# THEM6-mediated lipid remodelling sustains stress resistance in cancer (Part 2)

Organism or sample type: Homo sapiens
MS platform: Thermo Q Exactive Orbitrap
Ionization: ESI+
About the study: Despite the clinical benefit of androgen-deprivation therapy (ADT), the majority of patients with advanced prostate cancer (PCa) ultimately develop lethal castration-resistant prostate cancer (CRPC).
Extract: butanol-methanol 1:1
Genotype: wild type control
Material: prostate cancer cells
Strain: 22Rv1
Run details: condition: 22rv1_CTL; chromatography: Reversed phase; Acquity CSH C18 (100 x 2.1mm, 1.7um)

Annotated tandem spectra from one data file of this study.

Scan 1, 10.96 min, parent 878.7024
71.003 (2)
119.049 (3)
162.025 (3)
184.074 (100) = C5H15NO4P+
272.119 (3)
287.811 (3)
525.553 (3)
553.072 (3)
578.927 (3)
610.861 (3)
627.011 (3)
-> ether phosphatidylcholine; PC O-44:5; C52H96NO7P; [M+H]+. Sum composition; the individual chains are not resolved.

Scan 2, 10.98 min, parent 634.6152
53.919 (2)
238.253 (10) = C16H32N+
250.253 (100) = C17H32N+
252.268 (5) = C17H34N+
264.269 (82) = C18H34N+
268.263 (21) = C17H34NO+
282.278 (5) = C18H36NO+
506.017 (3)
598.596 (5) = C41H76NO+ (2 H2O lost)
616.599 (15)
-> Fragments are those of a ceramide. Mass fits Cer 41:2;O2, C41H79NO3, as [M+H]+. Sum composition; the individual chains are not resolved.

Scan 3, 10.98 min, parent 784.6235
184.073 (4) = C5H15NO4P+
339.290 (100) = C21H39O3+
352.223 (5)
367.321 (17) = C23H43O3+
395.353 (21) = C25H47O3+
446.343 (31)
481.459 (5)
481.539 (5)
643.606 (7) = C43H79O3+ (C2H8NO4P lost)
757.303 (5)
758.559 (5)
-> Composition C45H87NO7P+; not identified further. Class: Glycerophospholipids.
